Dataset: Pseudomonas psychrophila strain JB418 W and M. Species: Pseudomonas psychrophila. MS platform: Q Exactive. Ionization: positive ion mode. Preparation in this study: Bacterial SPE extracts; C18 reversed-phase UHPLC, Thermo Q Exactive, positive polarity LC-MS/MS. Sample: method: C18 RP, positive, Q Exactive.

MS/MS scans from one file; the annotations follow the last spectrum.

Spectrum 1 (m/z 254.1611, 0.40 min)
{"mzs": [70.0654,110.0713,125.0710,136.0617,137.0657,156.0771,167.1179,194.1288,195.1128,196.1161,209.1398,235.1189,237.1346,254.1612], "intensities": [0.06,0.20,0.04,0.04,0.03,0.03,0.12,0.29,1.00,0.04,0.07,0.04,0.10,0.99], "ann": ["C4H8N+","C5H8N3+","","","","","C9H15N2O+ (loss of C2H5N3O)","C10H16N3O+ (loss of CH4N2O)","C10H15N2O2+ (loss of CH5N3)","","C10H17N4O+ (loss of CH3NO)","","C11H17N4O2+ (loss of NH3)","C11H20N5O2+ (precursor)"]}
Spectrum 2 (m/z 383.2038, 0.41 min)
{"mzs": [72.0810,84.0444,102.0548,110.0712,156.0769,166.0611,176.0819,194.0925,204.0768,209.1398,221.1033,237.1345,239.1137,249.0982,250.0806,250.1022,254.1610,267.1088,268.1118,320.1724,348.1669,365.1936,366.1768,367.1795,383.2040], "intensities": [0.04,0.04,0.04,0.54,0.11,0.16,0.20,0.07,0.12,0.10,0.52,0.09,0.06,1.00,0.14,0.03,0.06,1.00,0.05,0.04,0.11,0.10,0.29,0.04,0.13], "ann": ["","C4H6NO+","C4H8NO2+","C5H8N3+","C6H10N3O2+","C7H8N3O2+","C9H10N3O+","C9H12N3O2+","C10H10N3O2+","C10H17N4O+","C10H13N4O2+","C11H17N4O2+","C10H15N4O3+","C11H13N4O3+","C9H10N6O3+•","","C11H20N5O2+","C11H15N4O4+","","C15H22N5O3+ (loss of CH5NO2)","C16H22N5O4+ (loss of H2O + NH3)","C16H25N6O4+ (loss of H2O)","C16H24N5O5+ (loss of NH3)","","C16H27N6O5+ (precursor)"]}
Spectrum 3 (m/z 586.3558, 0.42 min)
{"mzs": [70.0655,84.0809,86.0965,99.0920,129.1022,131.1179,208.0940,225.1233,226.1552,227.1587,230.1502,242.1502,248.1606,327.2031,345.2133,346.2159,586.3571], "intensities": [0.33,0.12,0.77,0.03,1.00,0.20,0.04,0.05,0.64,0.04,0.03,0.07,0.10,0.13,0.50,0.04,0.07], "ann": ["C4H8N+","C5H10N+","C5H12N+","","C6H13N2O+","C6H15N2O+","C7H10N7O+","C11H17N2O3+","C11H20N3O2+","","","C11H20N3O3+","C10H22N3O4+","C15H27N4O4+","C15H29N4O5+","","C26H48N7O8+ (precursor)"]}
Spectrum 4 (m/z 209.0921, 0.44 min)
{"mzs": [70.0654,84.0445,181.0971,209.0919], "intensities": [1.00,0.30,0.54,0.30], "ann": ["C4H8N+","C4H6NO+","C9H13N2O2+ (loss of CO)","C10H13N2O3+ (precursor)"]}
Spectrum 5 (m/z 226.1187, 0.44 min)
{"mzs": [70.0655,84.0445,84.0809,129.1021,181.0971,209.0921,210.0954,226.1204], "intensities": [0.59,0.12,0.03,0.04,0.42,1.00,0.06,0.04], "ann": ["C4H8N+","C4H6NO+","","C6H13N2O+ (loss of C4H3NO2)","C9H13N2O2+ (loss of CH3NO)","C10H13N2O3+ (loss of NH3)","","C10H16N3O3+ (precursor)"]}
Spectrum 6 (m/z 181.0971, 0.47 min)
{"mzs": [70.0654,84.0445,97.0760,125.0709,153.1022,181.0970], "intensities": [0.36,0.10,0.02,0.16,0.18,1.00], "ann": ["C4H8N+","C4H6NO+ (loss of C5H7NO)","C5H9N2+ (loss of C4H4O2)","C6H9N2O+ (loss of C3H4O)","C8H13N2O+ (loss of CO)","C9H13N2O2+ (precursor)"]}
Spectrum 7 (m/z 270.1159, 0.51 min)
{"mzs": [58.0656,60.0812,70.0654,72.0810,84.0446,84.0809,84.9598,86.0965,102.9701,110.0713,129.1021,147.0804,148.0838,156.0765,203.0792,211.0423,212.0456,226.0346,243.0666,270.1159], "intensities": [0.12,0.07,0.10,0.09,0.04,0.10,0.35,0.04,0.05,0.09,0.03,0.90,0.04,0.04,0.03,1.00,0.06,0.03,0.03,0.92], "ann": ["C3H8N+","C3H10N+","C4H8N+","C4H10N+","","C5H10N+","","","","","","C10H11O+","","","","C10H11O3S+ (loss of C3H9N)","","","","C13H20NO3S+ (precursor)"]}
Spectrum 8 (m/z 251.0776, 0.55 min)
{"mzs": [110.0712,137.0458,178.1338,205.0972,233.0921], "intensities": [0.10,1.00,0.04,0.12,0.05], "ann": ["C5H8N3+","C5H5N4O+","","",""]}
Spectrum 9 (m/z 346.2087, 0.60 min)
{"mzs": [60.0561,70.0654,72.0811,84.0443,84.0808,86.0966,110.0711,112.0870,114.1024,115.0867,116.0706,129.1022,130.0975,144.1019,158.0924,172.0968,175.1189,346.2085], "intensities": [0.12,0.34,0.29,0.03,0.12,0.06,0.08,0.12,0.03,0.09,0.18,0.08,0.04,0.82,0.45,0.10,0.73,1.00], "ann": ["","C4H8N+","C4H10N+","C4H6NO+","C5H10N+","C5H12N+","C5H8N3+","C5H10N3+","C5H12N3+","C5H11N2O+","C5H10NO2+","C6H13N2O+","C5H12N3O+","C7H14NO2+","C6H12N3O2+","","C6H15N4O2+","C14H28N5O5+ (precursor)"]}
Spectrum 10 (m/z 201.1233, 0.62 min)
{"mzs": [60.0448,70.0291,72.0448,84.9598,86.0965,87.0553,114.0917,126.0916,128.1069,138.0915,141.1022,153.1022,155.1177,156.1019,156.1385,173.1284,183.1129,201.1240], "intensities": [0.44,0.04,0.03,0.05,1.00,0.13,0.10,0.04,0.17,0.04,0.06,0.20,0.08,0.10,0.16,0.54,0.12,0.43], "ann": ["C2H6NO+","C3H4NO+","","","C5H12N+","C3H7N2O+","C6H12NO+ (loss of C3H5NO2)","C7H12NO+ (loss of C2H5NO2)","C7H14NO+ (loss of C2H3NO2)","","","","C8H15N2O+ (loss of CH2O2)","","","C8H17N2O2+ (loss of CO)","C9H15N2O2+ (loss of H2O)","C9H17N2O3+ (precursor)"]}
Spectrum 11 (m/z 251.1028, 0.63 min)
{"mzs": [69.0338,70.0652,81.0334,84.9599,109.0283,110.0714,125.0708,137.0457,205.0971,206.1001,209.0912,233.0921,234.0951,251.1020], "intensities": [0.04,0.05,0.04,0.10,0.06,0.08,0.11,0.72,0.84,0.06,0.04,1.00,0.06,0.58], "ann": ["C4H5O+","C4H8N+","","","C6H5O2+","","C6H9N2O+","","C11H13N2O2+ (loss of CH2O2)","","C10H13N2O3+ (loss of C2H2O)","C12H13N2O3+ (loss of H2O)","","C12H15N2O4+ (precursor)"]}
Spectrum 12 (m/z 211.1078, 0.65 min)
{"mzs": [69.0702,70.0655,84.0808,85.0397,86.0965,96.0807,113.0345,113.1073,141.1022,150.0551,168.0659,169.0972,211.1084], "intensities": [0.05,0.05,0.04,0.39,0.05,0.06,0.36,0.43,1.00,0.07,0.04,0.51,0.23], "ann": ["C5H9+","C4H8N+","","C3H5N2O+","C5H12N+","C6H10N+","C4H5N2O2+ (loss of C6H10O)","C6H13N2+ (loss of C4H2O3)","C7H13N2O+ (loss of C3H2O2)","C8H8NO2+ (loss of C2H7NO)","","C8H13N2O2+ (loss of C2H2O)","C10H15N2O3+ (precursor)"]}
Spectrum 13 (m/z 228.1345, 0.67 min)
{"mzs": [64.9779,70.0655,85.0396,86.0966,90.9766,113.0345,113.1075,116.0701,141.1021,169.0972,211.1077,212.1111], "intensities": [0.10,0.06,0.12,0.10,0.07,0.15,0.09,0.03,0.47,0.48,1.00,0.04], "ann": ["","C4H8N+","C3H5N2O+","C5H12N+","","C4H5N2O2+","C6H13N2+","","C7H13N2O+ (loss of C3H5NO2)","C8H13N2O2+ (loss of C2H5NO)","C10H15N2O3+ (loss of NH3)",""]}
Spectrum 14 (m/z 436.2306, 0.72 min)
{"mzs": [86.0966,110.0713,138.0665,155.0928,186.0876,221.1031,248.1139,249.0983,253.1664,260.1145,266.1248,287.1256,288.1092,299.1721,305.1360,323.1464,408.2362,436.2295], "intensities": [0.09,1.00,0.03,0.24,0.05,0.05,0.07,0.16,0.03,0.04,0.29,0.07,0.16,0.04,0.17,0.19,0.14,0.10], "ann": ["C5H12N+","C5H8N3+","","C6H11N4O+","C7H12N3O3+","C10H13N4O2+","C11H14N5O2+","C11H13N4O3+","","C12H14N5O2+","C11H16N5O3+","C13H15N6O2+","C13H14N5O3+","C13H23N4O4+","C13H17N6O3+","C13H19N6O4+","C18H30N7O4+ (loss of CO)","C19H30N7O5+ (precursor)"]}
Spectrum 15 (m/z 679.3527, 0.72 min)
{"mzs": [70.0654,86.0965,110.0712,111.0748,147.0763,155.0927,186.0874,220.8933,221.1031,244.1292,248.1135,249.0982,266.1253,282.1443,288.1098,299.1714,305.1357,323.1466,343.0808,373.1987,392.7924,408.2334,436.2272,506.3107,561.3914], "intensities": [0.11,0.10,1.00,0.04,0.14,0.42,0.10,0.03,0.06,0.32,0.10,0.21,0.32,0.04,0.14,0.05,0.14,0.13,0.04,0.06,0.03,0.09,0.23,0.03,0.04], "ann": ["C4H8N+","C5H12N+","C5H8N3+","","C5H11N2O3+","C6H11N4O+","C7H12N3O3+","","C10H13N4O2+","C10H18N3O4+","","C11H13N4O3+","C11H16N5O3+","","C13H14N5O3+","C13H23N4O4+","C13H17N6O3+","C13H19N6O4+","","C18H25N6O3+","","C17H34N3O8+","C14H30N9O7+","",""]}
Spectrum 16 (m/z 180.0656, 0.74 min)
{"mzs": [72.9373,79.0542,80.0493,94.0646,96.0805,108.0444,108.8583,121.0525,122.0599,124.0395,124.0762,125.0707,134.0598,137.0705,151.9790,152.0713,162.0548,180.0653], "intensities": [0.08,0.08,0.07,0.09,0.08,0.44,0.06,0.15,0.22,0.08,0.07,0.10,0.45,0.12,0.08,0.10,0.10,1.00], "ann": ["","C6H7+","C5H6N+","C6H8N+ (loss of C3H2O3)","C6H10N+ (loss of C3O3)","C6H6NO+ (loss of C3H4O2)","","C7H7NO+•","C7H8NO+ (loss of C2H2O2)","C6H6NO2+ (loss of C3H4O)","C7H10NO+ (loss of C2O2)","","C8H8NO+ (loss of CH2O2)","","","C8H10NO2+ (loss of CO)","C9H8NO2+ (loss of H2O)","C9H10NO3+ (precursor)"]}
Spectrum 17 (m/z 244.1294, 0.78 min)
{"mzs": [70.0654,72.0811,84.0445,86.0964,101.0709,129.1021,130.0499,147.0763,164.0705,181.0971,227.1031,244.1295], "intensities": [1.00,0.03,0.04,0.04,0.03,0.03,0.20,0.48,0.05,0.06,0.08,0.34], "ann": ["C4H8N+","","C4H6NO+","","","","C5H8NO3+","C5H11N2O3+ (loss of C5H7NO)","C9H10NO2+ (loss of CH8N2O2)","C9H13N2O2+ (loss of CH5NO2)","C10H15N2O4+ (loss of NH3)","C10H18N3O4+ (precursor)"]}
Spectrum 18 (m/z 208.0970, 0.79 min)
{"mzs": [55.0184,70.0655,90.9772,110.0715,136.0759,146.0602,148.0758,149.0597,178.0862,179.0902,181.0974,185.9280,190.0862,195.0513,203.9383,208.0967], "intensities": [0.13,0.11,0.03,0.05,0.12,0.18,0.09,0.06,1.00,0.05,0.05,0.11,0.20,0.03,0.22,0.32], "ann": ["C3H3O+","C4H8N+","","","C8H10NO+ (loss of C3H4O2)","C9H8NO+ (loss of C2H6O2)","C9H10NO+ (loss of C2H4O2)","C9H9O2+ (loss of C2H5NO)","C10H12NO2+ (loss of CH2O)","","","","C11H12NO2+ (loss of H2O)","","","C11H14NO3+ (precursor)"]}

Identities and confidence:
1 (254.1611): The ion is C11H20N5O2+. Likely class: Carboxylic acids and derivatives.
2 (383.2038): Ion C16H27N6O5+, likely [M+H]+ of C16H26N6O5; structure open. Likely class: Polypeptides.
Ranked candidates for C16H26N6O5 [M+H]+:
  CC(C)C(NC(=O)C(Cc1cnc[nH]1)NC(=O)C(N)CCC(=O)O)C(N)=O (in silico) 0.22
  other 0.78
3 (586.3558): Ion C26H48N7O8+, likely [M+H]+ of C26H47N7O8; structure open.
4 (209.0921): The ion is C10H13N2O3+. Likely class: Carboxylic acids and derivatives.
5 (226.1187): The ion is C10H16N3O3+. Likely class: Carboxylic acids and derivatives.
6 (181.0971): The ion is C9H13N2O2+. May be an in-source fragment.
7 (270.1159): The ion is C13H20NO3S+.
8 (251.0776): Ion C10H11N4O4+, likely [M+H]+ of C10H10N4O4; structure open.
Ranked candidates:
  Inosine, O=c1nc[nH]c2c1ncn2C1OC(CO)C(O)C1O as [M+H-H2O]+ 0.10
  O=c1[nH]cnc2c1ncn2C1C=C(O)C(CO)O1 as [M+H]+ (in silico) 0.06
  O=c1[nH]cnc2c1ncn2C1OC(CO)C2OC21 as [M+H]+ 0.06
  OCC1C=C(O)C(n2cnc3c(O)ncnc32)O1 as [M+H]+ (in silico) 0.04
  other 0.74
9 (346.2087): Level 3: related to the [M+H]+ ion of isoleucylarginine, CCC(C)C(N)C(=O)NC(CCCN=C(N)N)C(=O)O, with +C2H2O2 (+58.0055 Da). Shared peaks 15, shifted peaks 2. So [M+H]+ of C14H27N5O5. Treat the relationship as a lead only.
10 (201.1233): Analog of Ser-Ile (CCC(C)C(NC(=O)C(N)CO)C(=O)O); mass difference -18.0106, -H2O. 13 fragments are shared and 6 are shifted. Ion formula C9H17N2O3+. Treat the relationship as a lead only.
11 (251.1028): The ion is C12H15N2O4+.
12 (211.1078): The ion is C10H15N2O3+. Likely class: Carboxylic acids and derivatives.
Ranked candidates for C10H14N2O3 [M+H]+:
  1-acetyl-3-(2-methylpropylidene)piperazine-2,5-dione, CC(=O)N1CC(=O)NC(=CC(C)C)C1=O 0.16
  other 0.84
13 (228.1345): Ion C10H18N3O3+, likely [M+H]+ of C10H17N3O3; structure open. Likely class: Carboxylic acids and derivatives.
Ranked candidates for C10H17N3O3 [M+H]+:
  Cordycedipeptide A, CCC(C)C1NC(=O)C(CC(N)=O)NC1=O 0.39
  CC(C)CC1NC(=O)C(CC(N)=O)NC1=O 0.20
  other 0.41
14 (436.2306): Ion C19H30N7O5+, likely [M+H]+ of C19H29N7O5; structure open.
15 (679.3527): Ion C29H47N10O9+, likely [M+H]+ of C29H46N10O9; structure open. Likely class: Polypeptides.
Ranked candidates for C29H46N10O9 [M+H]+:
  CC(C)CC(NC(=O)CNC(=O)C(CCC(N)=O)NC(=O)C(N)Cc1cnc[nH]1)C(=O)N1CCCC1C(=O)NC(CCC(N)=O)C(=O)O 0.30
  CCC(C)C(NC(=O)CNC(=O)C(CCC(N)=O)NC(=O)C(N)Cc1cnc[nH]1)C(=O)N1CCCC1C(=O)NC(CCC(N)=O)C(=O)O (in silico) 0.05
  other 0.65
16 (180.0656): The ion is C9H10NO3+.
Ranked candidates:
  CC1C(=O)OCc2ccc(C=O)n21 as [M+H]+ 0.19
  Adrenochrome, CN1CC(O)C2=CC(=O)C(=O)C=C21 as [M+H]+ 0.05
  O=C(O)CCC(=O)c1cccnc1 as [M+H]+ 0.04
  alapyridaine, CC(C(=O)[O-])[n+]1cc(O)ccc1CO as [M+H-H2O]+ 0.03
  other 0.69
17 (244.1294): The ion is C10H18N3O4+. Likely class: Carboxylic acids and derivatives. Co-elutes with 15, which gives this ion as a fragment: possibly formed in the source.
18 (208.0970): The ion is C11H14NO3+.
